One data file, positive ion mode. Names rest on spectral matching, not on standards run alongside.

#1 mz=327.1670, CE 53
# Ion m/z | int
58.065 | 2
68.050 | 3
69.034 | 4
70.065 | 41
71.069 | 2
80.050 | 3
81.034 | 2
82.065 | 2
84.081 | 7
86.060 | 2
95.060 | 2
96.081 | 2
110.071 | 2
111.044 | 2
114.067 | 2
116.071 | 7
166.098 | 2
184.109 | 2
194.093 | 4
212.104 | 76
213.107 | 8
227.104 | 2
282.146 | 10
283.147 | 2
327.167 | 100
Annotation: Likely formula C14H22N4O5 ([M+H]+, ion C14H23N4O5+). (p = 0.94). RT 689 s.
Peaks:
- 327.167: C14H23N4O5+ (precursor)
- 282.146: C13H20N3O4+ loss of CH3NO
- 212.104: C9H14N3O3+ loss of C5H9NO2
- 194.093: C9H12N3O2+ loss of C5H11NO3
- 116.071: C5H10NO2+
- 84.081: C5H10N+
- 70.065: C4H8N+
- 69.034: C4H5O+
- 68.050: C4H6N+

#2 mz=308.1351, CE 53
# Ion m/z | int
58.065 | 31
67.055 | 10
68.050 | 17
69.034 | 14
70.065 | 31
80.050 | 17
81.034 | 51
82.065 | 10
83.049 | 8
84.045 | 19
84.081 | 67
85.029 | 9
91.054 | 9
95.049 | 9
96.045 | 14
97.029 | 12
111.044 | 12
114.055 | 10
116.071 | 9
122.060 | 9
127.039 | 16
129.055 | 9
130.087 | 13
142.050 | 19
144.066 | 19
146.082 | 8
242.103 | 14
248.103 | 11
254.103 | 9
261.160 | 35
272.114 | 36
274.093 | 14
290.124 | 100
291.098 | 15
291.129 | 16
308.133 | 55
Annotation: Likely formula C12H21NO8 ([M+H]+, ion C12H22NO8+). (p = 0.75). RT 689 s.
Peaks:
- 308.133: C12H22NO8+ (precursor)
- 290.124: C12H20NO7+ loss of H2O
- 274.093: C11H16NO7+ loss of CH6O
- 272.114: C12H18NO6+ loss of 2 H2O
- 254.103: C12H16NO5+ loss of 3 H2O
- 242.103: C11H16NO5+ loss of CH6O3
- 146.082: C6H12NO3+ loss of C6H10O5
- 144.066: C6H10NO3+ loss of C6H12O5
- 142.050: C6H8NO3+ loss of C6H14O5
- 130.087: C6H12NO2+ loss of C6H10O6
- 129.055: C6H9O3+ loss of C6H13NO5
- 127.039: C6H7O3+ loss of C6H15NO5
- 122.060: C7H8NO+ loss of C5H14O7
- 116.071: C5H10NO2+ loss of C7H12O6
- 114.055: C5H8NO2+ loss of C7H14O6
- 111.044: C6H7O2+ loss of C6H15NO6
- 97.029: C5H5O2+
- 96.045: C5H6NO+
- 95.049: C6H7O+
- 91.054: C7H7+
- 85.029: C4H5O2+
- 84.081: C5H10N+
- 84.045: C4H6NO+
- 83.049: C5H7O+
- 82.065: C5H8N+
- 81.034: C5H5O+
- 80.050: C5H6N+
- 70.065: C4H8N+
- 69.034: C4H5O+
- 68.050: C4H6N+
- 67.055: C5H7+
- 58.065: C3H8N+

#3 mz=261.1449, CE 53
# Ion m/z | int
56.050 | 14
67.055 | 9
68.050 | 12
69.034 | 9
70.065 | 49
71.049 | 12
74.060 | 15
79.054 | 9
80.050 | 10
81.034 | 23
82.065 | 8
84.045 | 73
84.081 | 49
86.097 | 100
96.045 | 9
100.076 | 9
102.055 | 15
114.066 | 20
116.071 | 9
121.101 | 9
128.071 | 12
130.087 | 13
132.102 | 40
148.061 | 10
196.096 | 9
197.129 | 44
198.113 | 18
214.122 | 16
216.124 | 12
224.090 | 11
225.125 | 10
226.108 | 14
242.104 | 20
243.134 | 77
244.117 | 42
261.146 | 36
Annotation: Likely formula C11H20N2O5 ([M+H]+, ion C11H21N2O5+). (p = 0.97). RT 691 s.
Peaks:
- 261.146: C11H21N2O5+ (precursor)
- 244.117: C11H18NO5+ loss of NH3
- 243.134: C11H19N2O4+ loss of H2O
- 226.108: C11H16NO4+ loss of H2O + NH3
- 216.124: C10H18NO4+ loss of CH3NO
- 198.113: C10H16NO3+ loss of CH5NO2
- 197.129: C10H17N2O2+ loss of CH2O2 + H2O
- 148.061: C5H10NO4+ loss of C6H11NO
- 132.102: C6H14NO2+ loss of C5H7NO3
- 130.087: C6H12NO2+ loss of C5H9NO3
- 128.071: C6H10NO2+ loss of C5H11NO3
- 121.101: C9H13+ loss of C2H8N2O5
- 116.071: C5H10NO2+ loss of C6H11NO3
- 102.055: C4H8NO2+ loss of C7H13NO3
- 100.076: C5H10NO+ loss of C6H11NO4
- 96.045: C5H6NO+ loss of C6H15NO4
- 86.097: C5H12N+ loss of C6H9NO5
- 84.081: C5H10N+ loss of C6H11NO5
- 84.045: C4H6NO+ loss of C7H15NO4
- 82.065: C5H8N+ loss of C6H13NO5
- 81.034: C5H5O+ loss of C6H16N2O4
- 80.050: C5H6N+ loss of C6H15NO5
- 79.054: C6H7+ loss of C5H14N2O5
- 74.060: C3H8NO+ loss of C8H13NO4
- 71.049: C4H7O+ loss of C7H14N2O4
- 70.065: C4H8N+ loss of C7H13NO5
- 69.034: C4H5O+ loss of C7H16N2O4
- 68.050: C4H6N+ loss of C7H15NO5
- 67.055: C5H7+ loss of C6H14N2O5
- 56.050: C3H6N+
Chance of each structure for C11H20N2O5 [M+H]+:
- gamma-Glutamylleucine, CC(C)CC(NC(=O)CCC(N)C(=O)O)C(=O)O (0.07)
- Glu-Leu, CC(C)CC(NC(=O)C(N)CCC(=O)O)C(=O)O (0.05)
- glutamylisoleucine, CCC(C)C(NC(=O)C(N)CCC(=O)O)C(=O)O (0.04)
- none of these (0.84)

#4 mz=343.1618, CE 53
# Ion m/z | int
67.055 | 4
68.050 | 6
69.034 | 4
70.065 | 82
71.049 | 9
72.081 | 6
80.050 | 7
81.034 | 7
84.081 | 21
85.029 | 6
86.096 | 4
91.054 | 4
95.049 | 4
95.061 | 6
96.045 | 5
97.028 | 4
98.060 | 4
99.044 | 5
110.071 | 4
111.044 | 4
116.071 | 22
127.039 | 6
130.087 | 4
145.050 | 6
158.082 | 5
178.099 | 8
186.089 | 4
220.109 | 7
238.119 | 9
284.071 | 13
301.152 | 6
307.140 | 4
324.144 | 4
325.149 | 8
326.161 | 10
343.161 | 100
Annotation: Ion formula C14H23N4O6+; adduct and structure open. This ion alone may not settle the call. (p = 0.94). RT 692 s.
Peaks:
- 343.161: C14H23N4O6+ (precursor)
- 307.140: C14H19N4O4+ loss of 2 H2O
- 301.152: C12H21N4O5+ loss of C2H2O
- 238.119: C11H16N3O3+ loss of C3H7NO3
- 220.109: C11H14N3O2+ loss of C3H9NO4
- 158.082: C7H12NO3+ loss of C7H11N3O3
- 145.050: C6H9O4+ loss of C8H14N4O2
- 130.087: C6H12NO2+
- 127.039: C6H7O3+
- 116.071: C5H10NO2+
- 111.044: C6H7O2+
- 110.071: C5H8N3+
- 99.044: C5H7O2+
- 98.060: C5H8NO+
- 97.028: C5H5O2+
- 96.045: C5H6NO+
- 95.061: C5H7N2+
- 95.049: C6H7O+
- 91.054: C7H7+
- 86.096: C5H12N+
- 85.029: C4H5O2+
- 84.081: C5H10N+
- 81.034: C5H5O+
- 80.050: C5H6N+
- 72.081: C4H10N+
- 71.049: C4H7O+
- 70.065: C4H8N+
- 69.034: C4H5O+
- 68.050: C4H6N+
- 67.055: C5H7+

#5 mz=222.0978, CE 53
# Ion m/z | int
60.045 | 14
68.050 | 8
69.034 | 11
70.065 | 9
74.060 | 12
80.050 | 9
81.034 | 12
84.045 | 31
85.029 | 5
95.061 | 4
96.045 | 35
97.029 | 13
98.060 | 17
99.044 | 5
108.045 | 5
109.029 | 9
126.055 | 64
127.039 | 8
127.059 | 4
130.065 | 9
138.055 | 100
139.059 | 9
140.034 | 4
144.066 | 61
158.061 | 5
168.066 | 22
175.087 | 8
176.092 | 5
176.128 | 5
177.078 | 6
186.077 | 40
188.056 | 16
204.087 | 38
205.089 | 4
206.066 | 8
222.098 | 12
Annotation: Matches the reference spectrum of N-acetylglucosamine. Formula C8H15NO6, ion [M+H]+, structure C(O)C1OC(O)C(N=C(C)O)C(O)C1O. Could also be N-Acetyl-D-Mannosamine (CC(=O)NC(C=O)C(O)C(O)C(O)CO). RT 695 s.
Peaks:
- 222.098: C8H16NO6+ (precursor)
- 204.087: C8H14NO5+ loss of H2O
- 186.077: C8H12NO4+ loss of 2 H2O
- 168.066: C8H10NO3+ loss of 3 H2O
- 144.066: C6H10NO3+ loss of C2H6O3
- 138.055: C7H8NO2+ loss of CH8O4
- 127.039: C6H7O3+ loss of C2H9NO3
- 126.055: C6H8NO2+ loss of C2H8O4
- 109.029: C6H5O2+ loss of C2H11NO4
- 108.045: C6H6NO+ loss of C2H10O5
- 99.044: C5H7O2+ loss of C3H9NO4
- 98.060: C5H8NO+ loss of C3H8O5
- 97.029: C5H5O2+ loss of C3H11NO4
- 96.045: C5H6NO+ loss of C3H10O5
- 84.045: C4H6NO+ loss of C4H10O5
- 81.034: C5H5O+ loss of C3H11NO5
- 80.050: C5H6N+ loss of C3H10O6
- 69.034: C4H5O+ loss of C4H11NO5
- 68.050: C4H6N+ loss of C4H10O6
- 60.045: C2H6NO+ loss of C6H10O5

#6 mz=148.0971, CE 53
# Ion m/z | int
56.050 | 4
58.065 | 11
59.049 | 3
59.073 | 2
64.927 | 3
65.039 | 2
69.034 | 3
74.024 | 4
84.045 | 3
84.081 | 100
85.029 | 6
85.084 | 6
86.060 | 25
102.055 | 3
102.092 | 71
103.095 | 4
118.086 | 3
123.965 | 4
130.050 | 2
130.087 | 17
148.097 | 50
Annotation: Ion formula C6H14NO3+; adduct and structure open. Class: Carboxylic acids and derivatives. (p = 1.00). RT 698 s.
Peaks:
- 148.097: C6H14NO3+ (precursor)
- 130.087: C6H12NO2+ loss of H2O
- 102.092: C5H12NO+ loss of CH2O2
- 86.060: C4H8NO+ loss of C2H6O2
- 85.029: C4H5O2+ loss of C2H9NO
- 84.081: C5H10N+ loss of CH2O2 + H2O
- 74.024: C2H4NO2+ loss of C4H10O
- 58.065: C3H8N+ loss of C3H6O3

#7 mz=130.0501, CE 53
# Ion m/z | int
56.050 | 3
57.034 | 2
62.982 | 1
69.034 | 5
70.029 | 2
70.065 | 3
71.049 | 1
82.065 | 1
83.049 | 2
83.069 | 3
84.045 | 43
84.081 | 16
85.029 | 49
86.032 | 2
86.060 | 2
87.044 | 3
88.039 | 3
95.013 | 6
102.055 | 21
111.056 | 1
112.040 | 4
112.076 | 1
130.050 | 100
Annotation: Ion formula C5H8NO3+; adduct and structure open. (p = 0.99). RT 698 s.
Peaks:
- 130.050: C5H8NO3+ (precursor)
- 112.040: C5H6NO2+ loss of H2O
- 102.055: C4H8NO2+ loss of CO
- 95.013: C5H3O2+ loss of H2O + NH3
- 88.039: C3H6NO2+ loss of C2H2O
- 87.044: C4H7O2+ loss of HNCO
- 85.029: C4H5O2+ loss of CH3NO
- 84.045: C4H6NO+ loss of CH2O2
- 70.029: C3H4NO+ loss of C2H4O2
- 69.034: C4H5O+ loss of CH3NO2
- 56.050: C3H6N+ loss of C2H2O3

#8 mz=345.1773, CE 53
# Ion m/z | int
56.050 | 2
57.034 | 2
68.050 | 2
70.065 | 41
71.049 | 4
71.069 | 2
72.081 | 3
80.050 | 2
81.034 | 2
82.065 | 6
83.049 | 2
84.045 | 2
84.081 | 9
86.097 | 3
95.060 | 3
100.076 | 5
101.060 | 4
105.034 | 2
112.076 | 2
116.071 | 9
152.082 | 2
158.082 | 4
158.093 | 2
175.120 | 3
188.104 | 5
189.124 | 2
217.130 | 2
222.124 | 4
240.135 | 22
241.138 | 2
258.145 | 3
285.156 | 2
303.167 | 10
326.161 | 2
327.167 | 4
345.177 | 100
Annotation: Likely formula C14H24N4O6 ([M+H]+, ion C14H25N4O6+). (p = 0.78). RT 699 s.
Peaks:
- 345.177: C14H25N4O6+ (precursor)
- 327.167: C14H23N4O5+ loss of H2O
- 303.167: C12H23N4O5+ loss of C2H2O
- 285.156: C12H21N4O4+ loss of C2H4O2
- 258.145: C11H20N3O4+ loss of C3H5NO2
- 240.135: C11H18N3O3+ loss of C3H7NO3
- 222.124: C11H16N3O2+ loss of C3H9NO4
- 217.130: C8H17N4O3+ loss of C6H8O3
- 189.124: C8H17N2O3+ loss of C6H8N2O3
- 188.104: C7H14N3O3+ loss of C7H11NO3
- 175.120: C6H15N4O2+ loss of C8H10O4
- 158.093: C6H12N3O2+ loss of C8H13NO4
- 158.082: C7H12NO3+ loss of C7H13N3O3
- 152.082: C7H10N3O+ loss of C7H15NO5
- 116.071: C5H10NO2+
- 112.076: C6H10NO+
- 105.034: C7H5O+
- 101.060: C5H9O2+
- 100.076: C5H10NO+
- 95.060: C5H7N2+
- 86.097: C5H12N+
- 84.081: C5H10N+
- 84.045: C4H6NO+
- 83.049: C5H7O+
- 82.065: C5H8N+
- 81.034: C5H5O+
- 80.050: C5H6N+
- 72.081: C4H10N+
- 71.049: C4H7O+
- 70.065: C4H8N+
- 68.050: C4H6N+
- 57.034: C3H5O+
- 56.050: C3H6N+

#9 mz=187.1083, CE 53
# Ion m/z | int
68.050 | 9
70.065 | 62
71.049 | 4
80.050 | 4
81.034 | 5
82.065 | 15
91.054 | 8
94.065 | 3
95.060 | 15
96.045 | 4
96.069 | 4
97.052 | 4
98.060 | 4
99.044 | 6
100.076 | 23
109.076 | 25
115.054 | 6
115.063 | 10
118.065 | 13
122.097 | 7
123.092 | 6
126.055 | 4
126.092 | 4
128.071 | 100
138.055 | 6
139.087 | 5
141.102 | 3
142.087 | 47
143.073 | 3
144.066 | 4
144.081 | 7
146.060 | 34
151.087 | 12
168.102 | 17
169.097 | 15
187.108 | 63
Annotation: Tentative composition C8H15N2O3+. (p = 0.68). RT 701 s.
Peaks:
- 187.108: C8H15N2O3+ (precursor)
- 169.097: C8H13N2O2+ loss of H2O
- 151.087: C8H11N2O+ loss of 2 H2O
- 144.066: C6H10NO3+ loss of C2H5N
- 142.087: C7H12NO2+ loss of CH3NO
- 139.087: C7H11N2O+ loss of CH4O2
- 138.055: C7H8NO2+ loss of CH7NO
- 128.071: C6H10NO2+ loss of C2H5NO
- 126.092: C7H12NO+ loss of CH3NO2
- 126.055: C6H8NO2+ loss of C2H7NO
- 123.092: C7H11N2+ loss of CH2O2 + H2O
- 109.076: C6H9N2+ loss of C2H6O3
- 100.076: C5H10NO+ loss of C3H5NO2
- 99.044: C5H7O2+ loss of C3H8N2O
- 95.060: C5H7N2+ loss of C3H8O3
- 91.054: C7H7+ loss of CH8N2O3
- 82.065: C5H8N+ loss of C3H7NO3
- 81.034: C5H5O+ loss of C3H10N2O2
- 71.049: C4H7O+ loss of C4H8N2O2
- 70.065: C4H8N+ loss of C4H7NO3
- 68.050: C4H6N+ loss of C4H9NO3

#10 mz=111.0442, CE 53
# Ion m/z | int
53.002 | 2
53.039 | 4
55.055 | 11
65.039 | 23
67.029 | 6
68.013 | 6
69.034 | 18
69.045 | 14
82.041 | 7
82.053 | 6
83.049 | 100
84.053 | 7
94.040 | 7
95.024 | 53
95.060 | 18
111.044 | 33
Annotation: Ion formula C6H7O2+; adduct and structure open. May be an in-source fragment. (p = 0.94). RT 704 s.
Peaks:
- 111.044: C6H7O2+ (precursor)
- 83.049: C5H7O+ loss of CO
- 69.034: C4H5O+ loss of C2H2O
- 65.039: C5H5+ loss of CH2O2
- 55.055: C4H7+ loss of C2O2

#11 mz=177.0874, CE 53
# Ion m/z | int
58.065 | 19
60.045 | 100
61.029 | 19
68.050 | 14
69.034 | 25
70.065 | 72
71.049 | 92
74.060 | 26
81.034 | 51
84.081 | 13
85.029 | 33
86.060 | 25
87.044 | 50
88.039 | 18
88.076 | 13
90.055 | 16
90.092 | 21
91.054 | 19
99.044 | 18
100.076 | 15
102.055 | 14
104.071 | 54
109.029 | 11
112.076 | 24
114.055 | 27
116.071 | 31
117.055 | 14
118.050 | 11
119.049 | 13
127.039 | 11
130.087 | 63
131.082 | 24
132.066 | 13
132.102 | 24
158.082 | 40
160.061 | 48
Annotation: Likely formula C6H12N2O4 ([M+H]+, ion C6H13N2O4+). (p = 0.80). RT 704 s.
Peaks:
- 160.061: C6H10NO4+ loss of NH3
- 132.066: C5H10NO3+ loss of CH3NO
- 131.082: C5H11N2O2+ loss of CH2O2
- 118.050: C4H8NO3+ loss of C2H5NO
- 117.055: C5H9O3+ loss of CH4N2O
- 116.071: C5H10NO2+ loss of CH3NO2
- 114.055: C5H8NO2+ loss of CH5NO2
- 104.071: C4H10NO2+ loss of C2H3NO2
- 102.055: C4H8NO2+ loss of C2H5NO2
- 100.076: C5H10NO+ loss of CH3NO3
- 99.044: C5H7O2+ loss of CH6N2O2
- 90.092: C4H12NO+ loss of C2HNO3
- 90.055: C3H8NO2+ loss of C3H5NO2
- 88.076: C4H10NO+ loss of C2H3NO3
- 88.039: C3H6NO2+ loss of C3H7NO2
- 87.044: C4H7O2+ loss of C2H6N2O2
- 86.060: C4H8NO+ loss of C2H5NO3
- 85.029: C4H5O2+ loss of C2H8N2O2
- 84.081: C5H10N+ loss of CH3NO4
- 81.034: C5H5O+ loss of CH8N2O3
- 74.060: C3H8NO+ loss of C3H5NO3
- 71.049: C4H7O+ loss of C2H6N2O3
- 70.065: C4H8N+ loss of C2H5NO4
- 69.034: C4H5O+ loss of C2H8N2O3
- 68.050: C4H6N+ loss of C2H7NO4
- 61.029: C2H5O2+ loss of C4H8N2O2
- 60.045: C2H6NO+ loss of C4H7NO3
- 58.065: C3H8N+ loss of C3H5NO4

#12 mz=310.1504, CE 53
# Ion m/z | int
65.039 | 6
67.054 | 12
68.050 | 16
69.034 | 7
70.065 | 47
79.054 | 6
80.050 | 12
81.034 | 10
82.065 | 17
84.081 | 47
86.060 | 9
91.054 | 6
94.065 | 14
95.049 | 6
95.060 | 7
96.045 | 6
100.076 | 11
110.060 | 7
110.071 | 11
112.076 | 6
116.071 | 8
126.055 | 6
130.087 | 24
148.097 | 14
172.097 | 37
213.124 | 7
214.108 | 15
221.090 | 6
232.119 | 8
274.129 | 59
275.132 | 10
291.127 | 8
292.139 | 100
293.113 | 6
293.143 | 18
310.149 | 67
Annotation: Likely formula C12H23NO8 ([M+H]+, ion C12H24NO8+). (p = 0.99). RT 705 s.
Peaks:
- 310.149: C12H24NO8+ (precursor)
- 292.139: C12H22NO7+ loss of H2O
- 274.129: C12H20NO6+ loss of 2 H2O
- 232.119: C10H18NO5+ loss of C2H6O3
- 214.108: C10H16NO4+ loss of C2H8O4
- 172.097: C8H14NO3+ loss of C4H10O5
- 148.097: C6H14NO3+ loss of C6H10O5
- 130.087: C6H12NO2+ loss of C6H12O6
- 126.055: C6H8NO2+ loss of C6H16O6
- 116.071: C5H10NO2+ loss of C7H14O6
- 112.076: C6H10NO+ loss of C6H14O7
- 110.060: C6H8NO+
- 100.076: C5H10NO+
- 96.045: C5H6NO+
- 95.049: C6H7O+
- 94.065: C6H8N+
- 91.054: C7H7+
- 86.060: C4H8NO+
- 84.081: C5H10N+
- 82.065: C5H8N+
- 81.034: C5H5O+
- 80.050: C5H6N+
- 79.054: C6H7+
- 70.065: C4H8N+
- 69.034: C4H5O+
- 68.050: C4H6N+
- 67.054: C5H7+
- 65.039: C5H5+

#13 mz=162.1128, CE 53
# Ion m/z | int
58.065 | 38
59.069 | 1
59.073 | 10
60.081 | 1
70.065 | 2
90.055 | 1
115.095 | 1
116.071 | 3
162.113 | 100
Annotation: Ion formula C7H16NO3+; adduct and structure open. (p = 1.00). RT 707 s.
Peaks:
- 162.113: C7H16NO3+ (precursor)
- 116.071: C5H10NO2+ loss of C2H6O
- 70.065: C4H8N+ loss of C3H8O3
- 58.065: C3H8N+ loss of C4H8O3

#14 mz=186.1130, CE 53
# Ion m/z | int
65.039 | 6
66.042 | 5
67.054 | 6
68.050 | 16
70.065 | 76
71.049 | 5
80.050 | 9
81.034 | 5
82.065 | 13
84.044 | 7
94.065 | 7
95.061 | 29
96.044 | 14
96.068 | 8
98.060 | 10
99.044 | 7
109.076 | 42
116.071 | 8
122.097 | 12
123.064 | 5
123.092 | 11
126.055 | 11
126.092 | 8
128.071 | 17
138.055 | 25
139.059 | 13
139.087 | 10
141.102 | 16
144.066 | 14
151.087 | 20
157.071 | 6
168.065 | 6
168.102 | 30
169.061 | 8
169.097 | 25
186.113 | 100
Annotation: Ion formula C9H16NO3+; adduct and structure open. (p = 0.99). RT 707 s.
Peaks:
- 186.113: C9H16NO3+ (precursor)
- 168.102: C9H14NO2+ loss of H2O
- 144.066: C6H10NO3+ loss of C3H6
- 138.055: C7H8NO2+ loss of C2H8O
- 128.071: C6H10NO2+ loss of C3H6O
- 126.092: C7H12NO+ loss of C2H4O2
- 126.055: C6H8NO2+ loss of C3H8O
- 122.097: C8H12N+ loss of CH2O2 + H2O
- 116.071: C5H10NO2+ loss of C4H6O
- 99.044: C5H7O2+ loss of C4H9NO
- 98.060: C5H8NO+ loss of C4H8O2
- 96.044: C5H6NO+ loss of C4H10O2
- 94.065: C6H8N+ loss of C3H8O3
- 84.044: C4H6NO+ loss of C5H10O2
- 82.065: C5H8N+ loss of C4H8O3
- 81.034: C5H5O+ loss of C4H11NO2
- 80.050: C5H6N+ loss of C4H10O3
- 71.049: C4H7O+ loss of C5H9NO2
- 70.065: C4H8N+ loss of C5H8O3
- 68.050: C4H6N+ loss of C5H10O3
- 67.054: C5H7+ loss of C4H9NO3
- 65.039: C5H5+ loss of C4H11NO3

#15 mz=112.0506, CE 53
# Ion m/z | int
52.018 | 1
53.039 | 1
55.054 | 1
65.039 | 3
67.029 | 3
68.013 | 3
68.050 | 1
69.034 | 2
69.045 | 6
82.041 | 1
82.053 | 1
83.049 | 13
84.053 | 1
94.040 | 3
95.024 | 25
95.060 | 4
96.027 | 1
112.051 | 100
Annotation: Ion formula C4H6N3O+; adduct and structure open. May be an in-source fragment. (p = 0.96). RT 707 s.
Peaks:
- 112.051: C4H6N3O+ (precursor)
- 95.024: C4H3N2O+ loss of NH3
- 94.040: C4H4N3+ loss of H2O
- 69.045: C3H5N2+ loss of HNCO
- 68.013: C3H2NO+ loss of CH4N2
- 67.029: C3H3N2+ loss of CH3NO

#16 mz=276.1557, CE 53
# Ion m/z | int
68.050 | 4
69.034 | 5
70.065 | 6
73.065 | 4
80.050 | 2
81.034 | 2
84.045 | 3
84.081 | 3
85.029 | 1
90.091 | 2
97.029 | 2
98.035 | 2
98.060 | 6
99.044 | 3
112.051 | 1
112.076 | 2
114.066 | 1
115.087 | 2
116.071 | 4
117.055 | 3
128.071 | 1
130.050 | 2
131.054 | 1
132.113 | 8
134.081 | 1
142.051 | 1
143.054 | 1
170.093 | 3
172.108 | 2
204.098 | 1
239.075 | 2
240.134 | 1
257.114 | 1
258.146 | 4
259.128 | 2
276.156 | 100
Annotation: Ion formula C11H22N3O5+; adduct and structure open. (p = 0.96). RT 708 s.
Peaks:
- 276.156: C11H22N3O5+ (precursor)
- 258.146: C11H20N3O4+ loss of H2O
- 240.134: C11H18N3O3+ loss of 2 H2O
- 204.098: C7H14N3O4+ loss of C4H8O
- 172.108: C7H14N3O2+ loss of C4H8O3
- 170.093: C7H12N3O2+ loss of C4H10O3
- 142.051: C6H8NO3+ loss of C5H14N2O2
- 134.081: C5H12NO3+ loss of C6H10N2O2
- 132.113: C5H14N3O+ loss of C6H8O4
- 130.050: C5H8NO3+ loss of C6H14N2O2
- 128.071: C6H10NO2+ loss of C5H12N2O3
- 117.055: C5H9O3+ loss of C6H13N3O2
- 116.071: C5H10NO2+ loss of C6H12N2O3
- 115.087: C5H11N2O+ loss of C6H11NO4
- 114.066: C4H8N3O+ loss of C7H14O4
- 112.076: C6H10NO+ loss of C5H12N2O4
- 112.051: C4H6N3O+ loss of C7H16O4
- 99.044: C5H7O2+ loss of C6H15N3O3
- 98.060: C5H8NO+ loss of C6H14N2O4
- 98.035: C3H4N3O+ loss of C8H18O4
- 97.029: C5H5O2+ loss of C6H17N3O3
- 90.091: C4H12NO+ loss of C7H10N2O4
- 85.029: C4H5O2+ loss of C7H17N3O3
- 84.081: C5H10N+ loss of C6H12N2O5
- 84.045: C4H6NO+ loss of C7H16N2O4
- 81.034: C5H5O+ loss of C6H17N3O4
- 80.050: C5H6N+ loss of C6H16N2O5
- 73.065: C4H9O+
- 70.065: C4H8N+
- 69.034: C4H5O+
- 68.050: C4H6N+

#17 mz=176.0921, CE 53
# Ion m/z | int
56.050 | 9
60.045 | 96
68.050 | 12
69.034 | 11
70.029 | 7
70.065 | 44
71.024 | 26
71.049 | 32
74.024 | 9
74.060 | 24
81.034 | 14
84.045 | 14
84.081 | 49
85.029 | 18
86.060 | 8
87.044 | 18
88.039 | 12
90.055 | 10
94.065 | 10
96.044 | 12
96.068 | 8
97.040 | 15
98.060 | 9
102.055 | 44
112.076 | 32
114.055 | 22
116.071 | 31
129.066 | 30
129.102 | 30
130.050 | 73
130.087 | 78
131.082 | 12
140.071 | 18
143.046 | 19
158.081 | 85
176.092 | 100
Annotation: Likely formula C7H13NO4 ([M+H]+, ion C7H14NO4+). (p = 0.89). RT 711 s.
Peaks:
- 176.092: C7H14NO4+ (precursor)
- 158.081: C7H12NO3+ loss of H2O
- 140.071: C7H10NO2+ loss of 2 H2O
- 130.087: C6H12NO2+ loss of CH2O2
- 130.050: C5H8NO3+ loss of C2H6O
- 116.071: C5H10NO2+ loss of C2H4O2
- 114.055: C5H8NO2+ loss of C2H6O2
- 112.076: C6H10NO+ loss of CH2O2 + H2O
- 102.055: C4H8NO2+ loss of C3H6O2
- 98.060: C5H8NO+ loss of C2H6O3
- 96.044: C5H6NO+ loss of C2H8O3
- 94.065: C6H8N+ loss of CH6O4
- 90.055: C3H8NO2+ loss of C4H6O2
- 88.039: C3H6NO2+ loss of C4H8O2
- 87.044: C4H7O2+ loss of C3H7NO2
- 86.060: C4H8NO+ loss of C3H6O3
- 85.029: C4H5O2+ loss of C3H9NO2
- 84.081: C5H10N+ loss of C2H4O4
- 84.045: C4H6NO+ loss of C3H8O3
- 81.034: C5H5O+ loss of C2H9NO3
- 74.060: C3H8NO+ loss of C4H6O3
- 74.024: C2H4NO2+ loss of C5H10O2
- 71.049: C4H7O+ loss of C3H7NO3
- 70.065: C4H8N+ loss of C3H6O4
- 70.029: C3H4NO+ loss of C4H10O3
- 69.034: C4H5O+ loss of C3H9NO3
- 68.050: C4H6N+ loss of C3H8O4
- 60.045: C2H6NO+ loss of C5H8O3
- 56.050: C3H6N+ loss of C4H8O4

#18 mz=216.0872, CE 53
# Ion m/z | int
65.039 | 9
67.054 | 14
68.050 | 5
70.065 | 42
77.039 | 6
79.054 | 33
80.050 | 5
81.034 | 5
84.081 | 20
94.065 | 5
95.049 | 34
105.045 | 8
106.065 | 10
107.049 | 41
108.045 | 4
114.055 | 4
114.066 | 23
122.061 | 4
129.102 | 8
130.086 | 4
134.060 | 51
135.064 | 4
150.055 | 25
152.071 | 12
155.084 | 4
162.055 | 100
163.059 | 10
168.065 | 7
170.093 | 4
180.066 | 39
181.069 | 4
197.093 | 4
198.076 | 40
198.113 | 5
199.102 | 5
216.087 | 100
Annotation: Likely formula C9H13NO5 ([M+H]+, ion C9H14NO5+). (p = 0.98). RT 712 s.
Peaks:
- 216.087: C9H14NO5+ (precursor)
- 198.076: C9H12NO4+ loss of H2O
- 180.066: C9H10NO3+ loss of 2 H2O
- 168.065: C8H10NO3+ loss of CH4O2
- 162.055: C9H8NO2+ loss of 3 H2O
- 152.071: C8H10NO2+ loss of CH2O2 + H2O
- 150.055: C8H8NO2+ loss of CH6O3
- 134.060: C8H8NO+ loss of CH6O4
- 130.086: C6H12NO2+ loss of C3H2O3
- 114.055: C5H8NO2+ loss of C4H6O3
- 108.045: C6H6NO+ loss of C3H8O4
- 107.049: C7H7O+ loss of C2H7NO4
- 106.065: C7H8N+ loss of C2H6O5
- 95.049: C6H7O+ loss of C3H7NO4
- 94.065: C6H8N+ loss of C3H6O5
- 84.081: C5H10N+ loss of C4H4O5
- 81.034: C5H5O+ loss of C4H9NO4
- 80.050: C5H6N+ loss of C4H8O5
- 79.054: C6H7+ loss of C3H7NO5
- 77.039: C6H5+ loss of C3H9NO5
- 70.065: C4H8N+ loss of C5H6O5
- 68.050: C4H6N+ loss of C5H8O5
- 67.054: C5H7+ loss of C4H7NO5
- 65.039: C5H5+ loss of C4H9NO5

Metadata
Source given for the study: Mus musculus
Instrument: Thermo Q Exactive Orbitrap
Run details: chromatography: HILIC; Merck SeQuant ZIC-pHILIC (150 x 2.1mm,5um); material: Feces
Study: Human to mouse microbiota transfer model demonstrates disease-modifying effects of the short-chain fatty acid biotherapy modified microbiota
Accession: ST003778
